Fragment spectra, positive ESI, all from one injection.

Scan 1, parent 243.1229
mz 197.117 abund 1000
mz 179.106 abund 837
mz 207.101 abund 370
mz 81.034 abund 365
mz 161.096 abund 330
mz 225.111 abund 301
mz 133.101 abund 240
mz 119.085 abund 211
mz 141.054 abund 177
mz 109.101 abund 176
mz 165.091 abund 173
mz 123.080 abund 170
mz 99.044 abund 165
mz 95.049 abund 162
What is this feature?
Unassigned. It comes off at 4.3 min.

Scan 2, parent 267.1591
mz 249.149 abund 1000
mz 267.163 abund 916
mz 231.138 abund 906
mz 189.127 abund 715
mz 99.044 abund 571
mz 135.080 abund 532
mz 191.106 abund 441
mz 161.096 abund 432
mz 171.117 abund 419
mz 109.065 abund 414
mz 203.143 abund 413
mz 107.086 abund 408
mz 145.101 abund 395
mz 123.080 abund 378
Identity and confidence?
No annotation. It comes off at 4.4 min.

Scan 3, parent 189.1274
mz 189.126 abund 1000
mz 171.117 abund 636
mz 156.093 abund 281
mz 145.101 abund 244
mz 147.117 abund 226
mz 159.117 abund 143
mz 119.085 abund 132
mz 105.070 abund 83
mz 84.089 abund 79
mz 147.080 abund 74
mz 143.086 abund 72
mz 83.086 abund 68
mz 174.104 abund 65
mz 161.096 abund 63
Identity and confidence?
Composition C13H17O+; not identified further. It comes off at 4.3 min.
Peak assignments: 189.126 = C13H17O+ precursor | 174.104 = C12H14O+• | 171.117 = C13H15+ | 161.096 = C11H13O+ | 159.117 = C12H15+ | 156.093 = C12H12+• | 147.117 = C11H15+ | 147.080 = C10H11O+ | 143.086 = C11H11+ | 119.085 = C9H11+ | 105.070 = C8H9+ | 83.086 = C6H11+

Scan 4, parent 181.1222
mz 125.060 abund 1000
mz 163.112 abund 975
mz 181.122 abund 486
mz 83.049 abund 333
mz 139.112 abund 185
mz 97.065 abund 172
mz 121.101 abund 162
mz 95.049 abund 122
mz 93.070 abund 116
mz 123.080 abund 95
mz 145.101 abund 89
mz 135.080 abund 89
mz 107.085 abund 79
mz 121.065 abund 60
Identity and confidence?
Likely formula C11H16O2 ([M+H]+, ion C11H17O2+). It comes off at 4.3 min.
Peak assignments: 181.122 = C11H17O2+ precursor | 163.112 = C11H15O+ | 139.112 = C9H15O+ | 125.060 = C7H9O2+ | 121.065 = C8H9O+ | 107.085 = C8H11+ | 97.065 = C6H9O+ | 95.049 = C6H7O+ | 93.070 = C7H9+ | 83.049 = C5H7O+
Possible structures for C11H16O2 [M+H]+ (probability): 3-methyl-1-(7-oxabicyclo[2.2.1]heptan-2-yl)but-2-en-1-one, CC(C)=CC(=O)C1CC2CCC1O2: 10% | 2,2-dimethyl-5,6,7,8-tetrahydro-3H-chromen-4-one, CC1(C)CC(=O)C2=C(CCCC2)O1: 6% | CC(C)=CC(=O)CC1CCCC1=O (in silico): 3% | something else: 81%

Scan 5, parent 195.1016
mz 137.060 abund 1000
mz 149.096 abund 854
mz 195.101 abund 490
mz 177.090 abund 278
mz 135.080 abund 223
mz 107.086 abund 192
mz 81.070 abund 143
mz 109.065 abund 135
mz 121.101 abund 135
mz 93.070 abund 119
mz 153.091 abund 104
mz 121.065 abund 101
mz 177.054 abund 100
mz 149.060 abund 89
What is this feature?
Composition C11H15O3+; not identified further. It comes off at 4.4 min.
Peak assignments: 195.101 = C11H15O3+ precursor | 177.090 = C11H13O2+ | 153.091 = C9H13O2+ | 149.096 = C10H13O+ | 149.060 = C9H9O2+ | 137.060 = C8H9O2+ | 121.065 = C8H9O+ | 109.065 = C7H9O+ | 107.086 = C8H11+ | 93.070 = C7H9+ | 81.070 = C6H9+

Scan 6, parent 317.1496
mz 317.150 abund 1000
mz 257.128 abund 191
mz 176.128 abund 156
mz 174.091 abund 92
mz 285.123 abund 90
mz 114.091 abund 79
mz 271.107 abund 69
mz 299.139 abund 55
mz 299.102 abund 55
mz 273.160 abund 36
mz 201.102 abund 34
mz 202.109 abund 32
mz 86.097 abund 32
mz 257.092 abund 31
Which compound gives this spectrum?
Composition C17H21N2O4+; not identified further. It comes off at 4.3 min.
Peak assignments: 317.150 = C17H21N2O4+ precursor | 299.139 = C17H19N2O3+ | 285.123 = C16H17N2O3+ | 273.160 = C16H21N2O2+ | 271.107 = C15H15N2O3+ | 257.128 = C15H17N2O2+ | 257.092 = C14H13N2O3+ | 202.109 = C12H14N2O+• | 201.102 = C12H13N2O+ | 174.091 = C11H12NO+ | 114.091 = C6H12NO+ | 86.097 = C5H12N+

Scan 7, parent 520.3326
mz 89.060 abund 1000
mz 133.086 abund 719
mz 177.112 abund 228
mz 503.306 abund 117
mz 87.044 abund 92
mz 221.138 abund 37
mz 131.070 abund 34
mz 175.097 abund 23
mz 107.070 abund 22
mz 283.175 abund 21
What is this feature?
Level 2: undecaethylene glycol | C22H46O12 | [M+NH4]+ | OCCOCCOCCOCCOCCOCCOCCOCCOCCOCCOCCO. Compound class: Organic oxygen compounds / Organooxygen compounds. It comes off at 4.3 min.
Peak assignments: 503.306 = C22H47O12+ | 221.138 = C10H21O5+ from *CCOCCOCCOCCOCCO | 177.112 = C8H17O4+ from *CCOCCOCCOCCO | 175.097 = C8H15O4+ | 131.070 = C6H11O3+ | 89.060 = C4H9O2+ from *CCOCCO | 87.044 = C4H7O2+

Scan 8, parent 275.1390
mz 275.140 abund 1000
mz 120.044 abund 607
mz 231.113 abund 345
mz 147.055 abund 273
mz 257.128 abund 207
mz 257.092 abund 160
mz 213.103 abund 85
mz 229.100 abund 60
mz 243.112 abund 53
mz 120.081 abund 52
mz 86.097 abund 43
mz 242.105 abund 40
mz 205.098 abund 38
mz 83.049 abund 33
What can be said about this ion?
Composition C15H19N2O3+; not identified further. It comes off at 4.3 min.
Peak assignments: 275.140 = C15H19N2O3+ precursor | 257.128 = C15H17N2O2+ | 243.112 = C14H15N2O2+ | 231.113 = C13H15N2O2+ | 213.103 = C13H13N2O+ | 205.098 = C11H13N2O2+ | 147.055 = C8H7N2O+ | 120.081 = C8H10N+ | 120.044 = C7H6NO+ | 86.097 = C5H12N+ | 83.049 = C5H7O+

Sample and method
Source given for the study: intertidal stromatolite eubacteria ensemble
Acquired on: Q Exactive
Method: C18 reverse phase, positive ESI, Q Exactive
Site: S7
Setting: stromatolite barrage pool
Extract: methanol (100%)
Material: pool water (dissolved organic matter)
Title: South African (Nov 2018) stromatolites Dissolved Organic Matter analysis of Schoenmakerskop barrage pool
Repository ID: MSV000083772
